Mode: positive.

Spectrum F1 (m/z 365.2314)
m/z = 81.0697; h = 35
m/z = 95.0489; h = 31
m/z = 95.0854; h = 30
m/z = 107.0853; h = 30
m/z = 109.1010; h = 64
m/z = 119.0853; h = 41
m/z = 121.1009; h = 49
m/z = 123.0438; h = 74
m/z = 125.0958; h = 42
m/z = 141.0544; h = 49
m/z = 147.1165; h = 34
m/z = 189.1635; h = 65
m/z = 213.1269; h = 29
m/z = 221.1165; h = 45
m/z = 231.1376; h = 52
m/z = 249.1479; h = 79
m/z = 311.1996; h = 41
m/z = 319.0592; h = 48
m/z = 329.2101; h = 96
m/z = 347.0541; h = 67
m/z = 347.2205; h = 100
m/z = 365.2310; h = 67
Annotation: The ion is C21H33O5+. Class: Prenol lipids. (p = 1.00). RT = 267 s.
Peak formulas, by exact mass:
81.0697 C6H9+
95.0489 C6H7O+
95.0854 C7H11+
107.0853 C8H11+
109.1010 C8H13+
119.0853 C9H11+
123.0438 C7H7O2+
125.0958 C8H13O+
141.0544 C7H9O3+
189.1635 C14H21+
221.1165 C13H17O3+
231.1376 C15H19O2+
249.1479 C15H21O3+
311.1996 C21H27O2+ (3 H2O lost)
329.2101 C21H29O3+ (2 H2O lost)
347.2205 C21H31O4+ (H2O lost)
365.2310 C21H33O5+ precursor

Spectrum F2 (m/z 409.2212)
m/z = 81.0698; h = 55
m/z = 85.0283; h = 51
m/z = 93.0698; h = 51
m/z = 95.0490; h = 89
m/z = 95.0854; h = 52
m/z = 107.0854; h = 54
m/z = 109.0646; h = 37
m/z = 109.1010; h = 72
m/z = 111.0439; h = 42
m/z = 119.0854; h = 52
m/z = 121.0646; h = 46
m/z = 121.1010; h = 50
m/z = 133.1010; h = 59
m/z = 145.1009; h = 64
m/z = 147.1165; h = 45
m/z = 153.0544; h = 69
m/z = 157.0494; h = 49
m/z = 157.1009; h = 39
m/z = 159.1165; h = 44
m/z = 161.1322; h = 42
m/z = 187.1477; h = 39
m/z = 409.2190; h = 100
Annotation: Ion C22H33O7+, likely [M+H]+ of C22H32O7; structure open. (p = 0.87). RT = 265 s.
Peak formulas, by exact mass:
81.0698 C6H9+
85.0283 C4H5O2+
93.0698 C7H9+
95.0490 C6H7O+
95.0854 C7H11+
107.0854 C8H11+
109.0646 C7H9O+
109.1010 C8H13+
111.0439 C6H7O2+
119.0854 C9H11+
121.0646 C8H9O+
145.1009 C11H13+
153.0544 C8H9O3+
157.0494 C7H9O4+
157.1009 C12H13+
159.1165 C12H15+
161.1322 C12H17+
187.1477 C14H19+
409.2190 C22H33O7+ precursor

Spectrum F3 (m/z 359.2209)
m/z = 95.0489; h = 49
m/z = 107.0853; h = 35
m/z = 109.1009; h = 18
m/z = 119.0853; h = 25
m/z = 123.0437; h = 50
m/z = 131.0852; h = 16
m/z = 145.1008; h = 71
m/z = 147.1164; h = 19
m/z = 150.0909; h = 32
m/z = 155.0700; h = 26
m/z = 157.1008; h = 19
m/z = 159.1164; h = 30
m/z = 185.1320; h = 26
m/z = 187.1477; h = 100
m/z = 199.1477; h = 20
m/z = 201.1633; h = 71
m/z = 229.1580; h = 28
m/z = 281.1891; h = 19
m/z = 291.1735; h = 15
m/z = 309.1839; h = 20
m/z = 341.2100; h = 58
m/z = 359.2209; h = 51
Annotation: The ion is C22H31O4+. Class: Prenol lipids. (p = 1.00). RT = 267 s.
Peak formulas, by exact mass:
95.0489 C6H7O+
107.0853 C8H11+
109.1009 C8H13+
119.0853 C9H11+
123.0437 C7H7O2+
131.0852 C10H11+
145.1008 C11H13+
155.0700 C8H11O3+
157.1008 C12H13+
159.1164 C12H15+
185.1320 C14H17+
187.1477 C14H19+
199.1477 C15H19+
201.1633 C15H21+
229.1580 C16H21O+
281.1891 C20H25O+ (C2H6O3 lost)
291.1735 C21H23O+ (CH8O3 lost)
309.1839 C21H25O2+ (CH6O2 lost)
341.2100 C22H29O3+ (H2O lost)
359.2209 C22H31O4+ precursor

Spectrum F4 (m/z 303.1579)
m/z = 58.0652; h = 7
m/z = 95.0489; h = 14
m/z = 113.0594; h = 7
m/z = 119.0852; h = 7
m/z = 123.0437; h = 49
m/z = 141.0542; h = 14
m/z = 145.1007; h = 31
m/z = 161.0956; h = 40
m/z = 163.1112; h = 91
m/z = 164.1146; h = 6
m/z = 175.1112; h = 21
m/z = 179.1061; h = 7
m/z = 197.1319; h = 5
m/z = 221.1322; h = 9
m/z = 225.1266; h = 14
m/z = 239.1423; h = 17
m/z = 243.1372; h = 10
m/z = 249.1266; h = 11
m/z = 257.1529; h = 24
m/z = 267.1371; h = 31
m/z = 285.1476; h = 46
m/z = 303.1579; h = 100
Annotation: The ion is C18H23O4+. (p = 1.00). RT = 270 s.
Peak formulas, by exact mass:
95.0489 C6H7O+
113.0594 C6H9O2+
119.0852 C9H11+
123.0437 C7H7O2+
141.0542 C7H9O3+
145.1007 C11H13+
161.0956 C11H13O+
163.1112 C11H15O+
175.1112 C12H15O+
179.1061 C11H15O2+
197.1319 C15H17+
221.1322 C17H17+ (CH6O4 lost)
225.1266 C16H17O+ (C2H6O3 lost)
239.1423 C17H19O+ (CH2O2 + H2O lost)
243.1372 C16H19O2+ (C2H4O2 lost)
249.1266 C18H17O+ (3 H2O lost)
257.1529 C17H21O2+ (CH2O2 lost)
267.1371 C18H19O2+ (2 H2O lost)
285.1476 C18H21O3+ (H2O lost)
303.1579 C18H23O4+ precursor

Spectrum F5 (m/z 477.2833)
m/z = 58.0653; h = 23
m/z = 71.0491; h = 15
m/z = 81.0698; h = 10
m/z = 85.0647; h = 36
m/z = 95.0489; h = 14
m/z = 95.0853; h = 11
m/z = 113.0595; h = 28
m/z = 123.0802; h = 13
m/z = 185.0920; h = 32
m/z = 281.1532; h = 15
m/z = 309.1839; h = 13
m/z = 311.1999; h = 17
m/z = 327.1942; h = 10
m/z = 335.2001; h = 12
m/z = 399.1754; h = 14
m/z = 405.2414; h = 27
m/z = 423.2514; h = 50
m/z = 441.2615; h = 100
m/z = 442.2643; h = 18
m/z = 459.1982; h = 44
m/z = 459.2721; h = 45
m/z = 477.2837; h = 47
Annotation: The ion is C27H41O7+. (p = 1.00). RT = 265 s.
Peak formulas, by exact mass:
71.0491 C4H7O+
81.0698 C6H9+
85.0647 C5H9O+
95.0489 C6H7O+
95.0853 C7H11+
113.0595 C6H9O2+
123.0802 C8H11O+
311.1999 C21H27O2+
327.1942 C21H27O3+
405.2414 C27H33O3+ (H8O4 lost)
423.2514 C27H35O4+ (3 H2O lost)
441.2615 C27H37O5+ (2 H2O lost)
459.2721 C27H39O6+ (H2O lost)
477.2837 C27H41O7+ precursor

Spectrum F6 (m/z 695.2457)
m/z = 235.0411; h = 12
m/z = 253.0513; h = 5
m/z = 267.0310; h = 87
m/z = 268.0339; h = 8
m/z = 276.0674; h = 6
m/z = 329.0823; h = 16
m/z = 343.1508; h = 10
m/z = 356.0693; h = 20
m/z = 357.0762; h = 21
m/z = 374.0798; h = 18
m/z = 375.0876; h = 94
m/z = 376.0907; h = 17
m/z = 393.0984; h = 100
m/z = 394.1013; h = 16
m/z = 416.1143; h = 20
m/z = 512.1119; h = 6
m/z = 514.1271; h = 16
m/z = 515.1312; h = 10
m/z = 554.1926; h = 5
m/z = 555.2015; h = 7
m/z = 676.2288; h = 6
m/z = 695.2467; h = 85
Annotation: No annotation. RT = 273 s

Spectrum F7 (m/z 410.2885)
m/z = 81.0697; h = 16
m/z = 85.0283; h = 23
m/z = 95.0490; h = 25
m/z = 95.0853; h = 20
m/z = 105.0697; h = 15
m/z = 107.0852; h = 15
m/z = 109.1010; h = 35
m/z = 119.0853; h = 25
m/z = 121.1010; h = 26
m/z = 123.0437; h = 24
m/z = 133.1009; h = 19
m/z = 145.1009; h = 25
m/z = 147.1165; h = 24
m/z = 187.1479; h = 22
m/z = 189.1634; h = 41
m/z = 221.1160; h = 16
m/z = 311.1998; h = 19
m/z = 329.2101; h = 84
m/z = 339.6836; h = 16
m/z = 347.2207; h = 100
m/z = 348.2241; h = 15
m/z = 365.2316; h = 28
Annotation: Ion C23H40NO5+, likely [M+NH4]+ of C23H36O5; structure open. Class: Prenol lipids. (p = 0.94). RT = 270 s.
Peak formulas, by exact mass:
81.0697 C6H9+
85.0283 C4H5O2+
95.0490 C6H7O+
95.0853 C7H11+
105.0697 C8H9+
107.0852 C8H11+
109.1010 C8H13+
119.0853 C9H11+
123.0437 C7H7O2+
145.1009 C11H13+
187.1479 C14H19+
189.1634 C14H21+
221.1160 C13H17O3+
311.1998 C21H27O2+ (C2H13NO3 lost)
329.2101 C21H29O3+ (C2H11NO2 lost)
347.2207 C21H31O4+ (C2H9NO lost)
365.2316 C21H33O5+ (C2H7N lost)

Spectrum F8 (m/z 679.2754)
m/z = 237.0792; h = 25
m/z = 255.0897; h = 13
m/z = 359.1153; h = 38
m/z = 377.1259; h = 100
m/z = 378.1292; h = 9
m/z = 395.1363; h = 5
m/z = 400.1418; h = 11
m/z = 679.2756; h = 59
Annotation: Not annotated. RT = 271 s

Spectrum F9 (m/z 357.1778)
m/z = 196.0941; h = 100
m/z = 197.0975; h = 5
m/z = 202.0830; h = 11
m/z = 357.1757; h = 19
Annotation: Ion C18H26N2NaO4+, likely [M+Na]+ of C18H26N2O4; structure open. Class: Carboxylic acids and derivatives. (p = 1.00). RT = 265 s.
Candidates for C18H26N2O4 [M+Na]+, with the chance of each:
Simplicilliumtide H, CCC(C)C(NC(C)=O)C(=O)N(C)C(Cc1ccccc1)C(=O)O (28%)
CC(=O)NC(CC(C)C)C(=O)N(C)C(Cc1ccccc1)C(=O)O (in silico) (10%)
CC(NC(=O)C(C)(C)C)C(=O)N(C)C(Cc1ccccc1)C(=O)O (6%)
something else (56%)
Peak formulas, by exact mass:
196.0941 C8H15NNaO3+
202.0830 C10H13NNaO2+
357.1757 C18H26N2NaO4+ precursor

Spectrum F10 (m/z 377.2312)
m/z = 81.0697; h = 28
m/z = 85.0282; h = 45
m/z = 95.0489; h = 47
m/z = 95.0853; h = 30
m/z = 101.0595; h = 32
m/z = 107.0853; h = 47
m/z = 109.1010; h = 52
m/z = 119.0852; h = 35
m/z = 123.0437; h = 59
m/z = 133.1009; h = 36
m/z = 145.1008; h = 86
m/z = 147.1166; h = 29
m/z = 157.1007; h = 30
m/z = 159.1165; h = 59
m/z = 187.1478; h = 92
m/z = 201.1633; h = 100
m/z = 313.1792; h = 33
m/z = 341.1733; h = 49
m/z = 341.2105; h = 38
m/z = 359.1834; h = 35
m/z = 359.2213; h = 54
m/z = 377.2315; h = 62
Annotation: The ion is C22H33O5+. (p = 1.00). RT = 266 s.
Peak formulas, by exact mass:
81.0697 C6H9+
85.0282 C4H5O2+
95.0489 C6H7O+
95.0853 C7H11+
101.0595 C5H9O2+
107.0853 C8H11+
109.1010 C8H13+
119.0852 C9H11+
123.0437 C7H7O2+
145.1008 C11H13+
157.1007 C12H13+
159.1165 C12H15+
187.1478 C14H19+
201.1633 C15H21+
313.1792 C20H25O3+ (C2H8O2 lost)
341.2105 C22H29O3+ (2 H2O lost)
359.2213 C22H31O4+ (H2O lost)
377.2315 C22H33O5+ precursor

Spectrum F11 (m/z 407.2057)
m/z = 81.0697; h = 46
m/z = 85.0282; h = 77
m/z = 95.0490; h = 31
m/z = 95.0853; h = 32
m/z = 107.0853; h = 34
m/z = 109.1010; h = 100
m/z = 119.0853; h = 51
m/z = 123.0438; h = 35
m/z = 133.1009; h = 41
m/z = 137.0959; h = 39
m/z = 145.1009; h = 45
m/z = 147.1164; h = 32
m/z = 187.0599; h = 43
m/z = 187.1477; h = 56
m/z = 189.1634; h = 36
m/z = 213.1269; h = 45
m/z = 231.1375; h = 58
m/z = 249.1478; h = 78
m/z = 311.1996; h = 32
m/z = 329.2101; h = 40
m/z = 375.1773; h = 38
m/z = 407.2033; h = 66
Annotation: Ion C22H31O7+, likely [M+H]+ of C22H30O7; structure open. (p = 0.84). RT = 272 s.
Peak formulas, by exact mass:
81.0697 C6H9+
85.0282 C4H5O2+
95.0490 C6H7O+
95.0853 C7H11+
107.0853 C8H11+
109.1010 C8H13+
119.0853 C9H11+
123.0438 C7H7O2+
137.0959 C9H13O+
145.1009 C11H13+
187.0599 C8H11O5+
187.1477 C14H19+
189.1634 C14H21+
213.1269 C15H17O+
231.1375 C15H19O2+
249.1478 C15H21O3+
311.1996 C21H27O2+ (CH4O5 lost)
329.2101 C21H29O3+ (CH2O4 lost)
407.2033 C22H31O7+ precursor

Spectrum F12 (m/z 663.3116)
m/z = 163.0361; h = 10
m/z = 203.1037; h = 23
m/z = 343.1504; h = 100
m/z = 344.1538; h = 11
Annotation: The ion is C36H48NaO10+. (p = 0.92). RT = 271 s.
Peak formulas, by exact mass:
163.0361 C7H8NaO3+
203.1037 C11H16NaO2+
343.1504 C18H24NaO5+

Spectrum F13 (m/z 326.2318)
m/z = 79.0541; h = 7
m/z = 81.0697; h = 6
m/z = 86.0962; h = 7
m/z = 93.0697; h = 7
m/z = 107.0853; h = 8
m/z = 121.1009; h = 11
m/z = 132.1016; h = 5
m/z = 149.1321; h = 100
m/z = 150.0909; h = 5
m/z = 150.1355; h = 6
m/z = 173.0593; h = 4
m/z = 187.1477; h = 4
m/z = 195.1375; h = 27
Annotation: The ion is C18H32NO4+. (p = 1.00). RT = 266 s.
Peak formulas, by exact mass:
79.0541 C6H7+
81.0697 C6H9+
86.0962 C5H12N+
93.0697 C7H9+
107.0853 C8H11+
132.1016 C6H14NO2+
149.1321 C11H17+
150.0909 C9H12NO+
173.0593 C11H9O2+
195.1375 C12H19O2+

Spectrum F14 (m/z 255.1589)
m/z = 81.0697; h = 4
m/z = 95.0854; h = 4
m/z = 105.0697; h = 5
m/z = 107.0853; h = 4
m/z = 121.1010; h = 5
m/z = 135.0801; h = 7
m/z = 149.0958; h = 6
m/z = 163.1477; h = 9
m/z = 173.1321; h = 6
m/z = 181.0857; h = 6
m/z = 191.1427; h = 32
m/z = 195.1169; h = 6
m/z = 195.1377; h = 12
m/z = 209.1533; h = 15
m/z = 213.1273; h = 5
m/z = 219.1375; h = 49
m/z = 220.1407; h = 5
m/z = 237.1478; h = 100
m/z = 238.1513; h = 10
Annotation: Ion C14H23O4+, likely [M+H]+ of C14H22O4; structure open. (p = 0.94). RT = 267 s.
Peak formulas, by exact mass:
81.0697 C6H9+
95.0854 C7H11+
105.0697 C8H9+
107.0853 C8H11+
135.0801 C9H11O+
149.0958 C10H13O+
163.1477 C12H19+ (C2H4O4 lost)
173.1321 C13H17+ (CH6O4 lost)
181.0857 C10H13O3+ (C4H10O lost)
191.1427 C13H19O+ (CH2O2 + H2O lost)
195.1377 C12H19O2+ (C2H4O2 lost)
209.1533 C13H21O2+ (CH2O2 lost)
219.1375 C14H19O2+ (2 H2O lost)
237.1478 C14H21O3+ (H2O lost)

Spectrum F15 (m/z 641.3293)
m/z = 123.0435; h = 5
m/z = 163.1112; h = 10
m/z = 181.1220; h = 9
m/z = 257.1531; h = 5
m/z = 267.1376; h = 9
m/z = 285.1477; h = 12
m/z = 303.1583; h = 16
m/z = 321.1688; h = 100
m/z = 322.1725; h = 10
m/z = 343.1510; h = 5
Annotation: The ion is C36H49O10+. (p = 0.93). RT = 272 s.
Peak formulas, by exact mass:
123.0435 C7H7O2+
163.1112 C11H15O+
181.1220 C11H17O2+
257.1531 C17H21O2+
267.1376 C18H19O2+
285.1477 C18H21O3+
303.1583 C18H23O4+
321.1688 C18H25O5+

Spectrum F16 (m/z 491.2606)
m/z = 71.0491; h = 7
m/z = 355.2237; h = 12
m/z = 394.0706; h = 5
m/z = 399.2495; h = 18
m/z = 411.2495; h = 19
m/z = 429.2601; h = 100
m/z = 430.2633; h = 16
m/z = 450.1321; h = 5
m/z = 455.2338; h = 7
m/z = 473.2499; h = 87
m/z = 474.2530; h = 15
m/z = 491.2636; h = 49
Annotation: Ion C25H40NaO8+, likely [M+Na]+ of C25H40O8; structure open. (p = 0.97). RT = 268 s.
Peak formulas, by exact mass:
71.0491 C4H7O+
355.2237 C21H32NaO3+
399.2495 C23H36NaO4+ (C2H4O4 lost)
411.2495 C24H36NaO4+ (CH4O4 lost)
429.2601 C24H38NaO5+ (CH2O3 lost)
473.2499 C25H38NaO7+ (H2O lost)
491.2636 C25H40NaO8+ precursor

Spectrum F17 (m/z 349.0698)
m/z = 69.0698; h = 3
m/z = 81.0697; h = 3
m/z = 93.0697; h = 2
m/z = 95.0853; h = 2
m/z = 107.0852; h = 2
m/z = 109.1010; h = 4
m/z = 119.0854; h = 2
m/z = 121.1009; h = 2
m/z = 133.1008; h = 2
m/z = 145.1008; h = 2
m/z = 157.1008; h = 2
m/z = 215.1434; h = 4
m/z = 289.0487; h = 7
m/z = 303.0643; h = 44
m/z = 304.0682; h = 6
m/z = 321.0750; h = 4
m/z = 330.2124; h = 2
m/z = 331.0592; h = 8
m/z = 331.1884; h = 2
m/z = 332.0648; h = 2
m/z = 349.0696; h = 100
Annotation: The ion is C20H13O6+. (p = 1.00). RT = 265 s.
Peak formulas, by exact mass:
303.0643 C19H11O4+ (CH2O2 lost)
321.0750 C19H13O5+ (CO lost)
331.0592 C20H11O5+ (H2O lost)
349.0696 C20H13O6+ precursor

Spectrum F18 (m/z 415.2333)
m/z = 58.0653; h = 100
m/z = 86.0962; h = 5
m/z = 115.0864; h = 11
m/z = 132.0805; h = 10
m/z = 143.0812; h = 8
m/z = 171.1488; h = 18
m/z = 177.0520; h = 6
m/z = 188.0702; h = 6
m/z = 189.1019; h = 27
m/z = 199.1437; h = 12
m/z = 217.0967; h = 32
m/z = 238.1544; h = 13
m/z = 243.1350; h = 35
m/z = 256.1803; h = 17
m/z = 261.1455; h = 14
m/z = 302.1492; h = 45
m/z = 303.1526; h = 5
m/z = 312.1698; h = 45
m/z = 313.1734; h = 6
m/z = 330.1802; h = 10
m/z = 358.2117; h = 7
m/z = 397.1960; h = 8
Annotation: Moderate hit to Tentoxin, CC(C)CC1NC(=O)C(C)N(C)C(=O)CNC(=O)C(=Cc2ccccc2)N(C)C1=O; C22H30N4O4 as [M+H]+. The formula is firmer than the structure. Class: Organic acids and derivatives > Carboxylic acids and derivatives. RT = 269 s.
Peak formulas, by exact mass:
58.0653 C3H8N+
86.0962 C5H12N+
115.0864 C5H11N2O+
132.0805 C9H10N+
143.0812 C6H11N2O2+
171.1488 C9H19N2O+
188.0702 C11H10NO2+
189.1019 C11H13N2O+
199.1437 C10H19N2O2+
217.0967 C12H13N2O2+
238.1544 C12H20N3O2+
256.1803 C16H22N3+
302.1492 C16H20N3O3+
312.1698 C18H22N3O2+
330.1802 C18H24N3O3+ (C4H7NO lost)
358.2117 C20H28N3O3+ (C2H3NO lost)

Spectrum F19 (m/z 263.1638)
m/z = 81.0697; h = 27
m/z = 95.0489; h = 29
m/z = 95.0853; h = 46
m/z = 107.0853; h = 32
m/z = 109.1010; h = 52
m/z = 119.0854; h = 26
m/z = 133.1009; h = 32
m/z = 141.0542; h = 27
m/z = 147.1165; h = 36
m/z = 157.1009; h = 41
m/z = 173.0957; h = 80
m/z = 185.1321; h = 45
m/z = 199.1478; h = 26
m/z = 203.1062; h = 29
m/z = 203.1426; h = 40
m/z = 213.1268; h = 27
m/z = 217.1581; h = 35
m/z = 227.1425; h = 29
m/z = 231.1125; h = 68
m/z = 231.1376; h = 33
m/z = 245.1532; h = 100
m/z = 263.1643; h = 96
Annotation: The ion is C16H23O3+. (p = 1.00). RT = 268 s.
Peak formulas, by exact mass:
81.0697 C6H9+
95.0489 C6H7O+
95.0853 C7H11+
107.0853 C8H11+
109.1010 C8H13+
119.0854 C9H11+
141.0542 C7H9O3+
157.1009 C12H13+
173.0957 C12H13O+ (C4H10O2 lost)
185.1321 C14H17+ (C2H6O3 lost)
199.1478 C15H19+ (CH2O2 + H2O lost)
203.1062 C13H15O2+ (C3H8O lost)
203.1426 C14H19O+ (C2H4O2 lost)
213.1268 C15H17O+ (CH6O2 lost)
217.1581 C15H21O+ (CH2O2 lost)
227.1425 C16H19O+ (2 H2O lost)
231.1376 C15H19O2+ (CH4O lost)
245.1532 C16H21O2+ (H2O lost)
263.1643 C16H23O3+ precursor

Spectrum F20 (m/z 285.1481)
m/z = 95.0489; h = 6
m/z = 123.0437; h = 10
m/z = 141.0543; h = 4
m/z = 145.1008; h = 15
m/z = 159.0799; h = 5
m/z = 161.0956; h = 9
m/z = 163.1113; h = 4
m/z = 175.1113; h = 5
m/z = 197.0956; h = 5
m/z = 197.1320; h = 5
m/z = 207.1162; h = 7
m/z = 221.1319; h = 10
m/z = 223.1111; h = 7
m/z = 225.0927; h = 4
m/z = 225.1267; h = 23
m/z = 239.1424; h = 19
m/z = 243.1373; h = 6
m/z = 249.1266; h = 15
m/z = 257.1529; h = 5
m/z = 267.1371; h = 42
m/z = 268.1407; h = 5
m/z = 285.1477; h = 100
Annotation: The ion is C18H21O3+. (p = 1.00). RT = 271 s.
Peak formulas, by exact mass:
95.0489 C6H7O+
123.0437 C7H7O2+
141.0543 C7H9O3+
145.1008 C11H13+
159.0799 C11H11O+
161.0956 C11H13O+
163.1113 C11H15O+
175.1113 C12H15O+
197.0956 C14H13O+ (C4H8O2 lost)
197.1320 C15H17+ (C3H4O3 lost)
207.1162 C16H15+ (C2H6O3 lost)
221.1319 C17H17+ (CH2O2 + H2O lost)
223.1111 C16H15O+ (C2H6O2 lost)
225.1267 C16H17O+ (C2H4O2 lost)
239.1424 C17H19O+ (CH2O2 lost)
243.1373 C16H19O2+ (C2H2O lost)
249.1266 C18H17O+ (2 H2O lost)
257.1529 C17H21O2+ (CO lost)
267.1371 C18H19O2+ (H2O lost)
285.1477 C18H21O3+ precursor

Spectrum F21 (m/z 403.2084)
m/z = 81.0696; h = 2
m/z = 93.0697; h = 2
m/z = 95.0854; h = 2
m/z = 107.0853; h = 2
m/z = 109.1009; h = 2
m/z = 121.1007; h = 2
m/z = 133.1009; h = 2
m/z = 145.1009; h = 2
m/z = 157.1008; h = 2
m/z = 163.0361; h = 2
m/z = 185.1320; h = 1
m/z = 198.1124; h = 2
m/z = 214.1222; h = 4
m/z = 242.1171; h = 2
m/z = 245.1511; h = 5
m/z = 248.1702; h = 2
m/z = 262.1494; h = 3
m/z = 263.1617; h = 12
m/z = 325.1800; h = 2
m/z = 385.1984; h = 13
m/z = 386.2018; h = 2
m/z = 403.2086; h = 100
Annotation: Ion C21H32NaO6+, likely [M+Na]+ of C21H32O6; structure open. (p = 0.93). RT = 269 s.
Peak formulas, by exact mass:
81.0696 C6H9+
93.0697 C7H9+
95.0854 C7H11+
107.0853 C8H11+
109.1009 C8H13+
145.1009 C11H13+
157.1008 C12H13+
163.0361 C7H8NaO3+
185.1320 C14H17+
245.1511 C14H22NaO2+
263.1617 C14H24NaO3+
325.1800 C21H25O3+ (H7NaO3 lost)
385.1984 C21H30NaO5+ (H2O lost)
403.2086 C21H32NaO6+ precursor

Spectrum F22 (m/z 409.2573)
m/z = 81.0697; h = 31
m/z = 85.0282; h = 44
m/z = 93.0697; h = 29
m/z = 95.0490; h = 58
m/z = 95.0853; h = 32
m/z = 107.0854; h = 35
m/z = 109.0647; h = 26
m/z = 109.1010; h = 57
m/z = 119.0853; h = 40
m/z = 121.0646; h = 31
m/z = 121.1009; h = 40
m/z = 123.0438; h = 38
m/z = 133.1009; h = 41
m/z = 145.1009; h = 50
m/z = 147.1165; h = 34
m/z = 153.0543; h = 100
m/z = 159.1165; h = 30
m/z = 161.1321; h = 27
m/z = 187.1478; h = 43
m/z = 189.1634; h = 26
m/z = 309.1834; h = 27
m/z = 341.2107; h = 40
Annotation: Ion C23H37O6+, likely [M+H]+ of C23H36O6; structure open. Class: Prenol lipids. (p = 0.91). RT = 267 s.
Peak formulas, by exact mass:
81.0697 C6H9+
85.0282 C4H5O2+
93.0697 C7H9+
95.0490 C6H7O+
95.0853 C7H11+
107.0854 C8H11+
109.0647 C7H9O+
109.1010 C8H13+
119.0853 C9H11+
121.0646 C8H9O+
123.0438 C7H7O2+
145.1009 C11H13+
153.0543 C8H9O3+
159.1165 C12H15+
161.1321 C12H17+
187.1478 C14H19+
189.1634 C14H21+
309.1834 C21H25O2+
341.2107 C22H29O3+ (CH8O3 lost)

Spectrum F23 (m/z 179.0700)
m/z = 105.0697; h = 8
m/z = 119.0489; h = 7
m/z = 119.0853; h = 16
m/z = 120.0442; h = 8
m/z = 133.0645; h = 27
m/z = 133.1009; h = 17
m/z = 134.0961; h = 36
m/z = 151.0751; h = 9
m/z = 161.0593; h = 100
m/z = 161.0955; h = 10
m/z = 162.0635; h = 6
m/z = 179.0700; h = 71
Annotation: Ion C10H11O3+, likely [M+H]+ of C10H10O3; structure open. (p = 0.91). RT = 270 s.
Peak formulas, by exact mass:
105.0697 C8H9+ (C2H2O3 lost)
119.0489 C8H7O+ (C2H4O2 lost)
133.0645 C9H9O+ (CH2O2 lost)
151.0751 C9H11O2+ (CO lost)
161.0593 C10H9O2+ (H2O lost)
179.0700 C10H11O3+ precursor

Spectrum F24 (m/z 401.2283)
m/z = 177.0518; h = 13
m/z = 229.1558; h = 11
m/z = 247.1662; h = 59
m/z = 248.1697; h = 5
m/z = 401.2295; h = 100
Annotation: Ion C22H34NaO5+, likely [M+Na]+ of C22H34O5; structure open. Class: Prenol lipids. (p = 0.97). RT = 272 s.
Candidates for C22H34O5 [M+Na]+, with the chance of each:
Tricycloalternarene 7b, COC1CCC2=C(CC3C(C(C)CCC(O)C(C)(C)O)=CCC3(C)O2)C1=O (9%)
Tricycloalternarene 7a, COC1CCC(=O)C2=C1OC1(C)CC=C(C(C)CCC(O)C(C)(C)O)C1C2 (7%)
something else (84%)
Peak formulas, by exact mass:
177.0518 C8H10NaO3+
229.1558 C14H22NaO+
247.1662 C14H24NaO2+
401.2295 C22H34NaO5+ precursor

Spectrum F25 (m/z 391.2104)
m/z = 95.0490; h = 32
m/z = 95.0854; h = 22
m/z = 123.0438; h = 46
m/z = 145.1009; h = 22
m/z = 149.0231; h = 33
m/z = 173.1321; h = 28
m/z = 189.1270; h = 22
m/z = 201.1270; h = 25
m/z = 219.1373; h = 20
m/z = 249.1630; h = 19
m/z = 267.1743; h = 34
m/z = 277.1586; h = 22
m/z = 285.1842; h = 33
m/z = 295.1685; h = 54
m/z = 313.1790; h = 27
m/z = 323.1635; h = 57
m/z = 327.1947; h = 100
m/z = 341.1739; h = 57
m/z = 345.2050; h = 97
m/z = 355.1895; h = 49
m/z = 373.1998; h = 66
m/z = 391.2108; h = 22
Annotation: The ion is C22H31O6+. (p = 1.00). RT = 270 s.
Peak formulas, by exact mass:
95.0490 C6H7O+
95.0854 C7H11+
123.0438 C7H7O2+
145.1009 C11H13+
149.0231 C8H5O3+
173.1321 C13H17+
189.1270 C13H17O+
201.1270 C14H17O+
219.1373 C14H19O2+
249.1630 C19H21+
267.1743 C19H23O+
277.1586 C20H21O+
285.1842 C19H25O2+
295.1685 C20H23O2+ (C2H8O4 lost)
313.1790 C20H25O3+ (C2H6O3 lost)
323.1635 C21H23O3+ (CH8O3 lost)
327.1947 C21H27O3+ (CH2O2 + H2O lost)
341.1739 C21H25O4+ (CH6O2 lost)
345.2050 C21H29O4+ (CH2O2 lost)
355.1895 C22H27O4+ (2 H2O lost)
373.1998 C22H29O5+ (H2O lost)
391.2108 C22H31O6+ precursor

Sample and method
Organism or sample type: Alternaria
MS platform: Q Exactive
Study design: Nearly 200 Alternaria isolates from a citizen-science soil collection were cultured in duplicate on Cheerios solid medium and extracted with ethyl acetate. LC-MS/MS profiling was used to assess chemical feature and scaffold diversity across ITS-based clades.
Extract: ethyl acetate
Time: 3 weeks
Material: fungal culture extract
Method: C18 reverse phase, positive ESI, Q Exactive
Title: Chemical and Genetic Fungal Diversity
Tags: LCMS, ALTERNARIA
MassIVE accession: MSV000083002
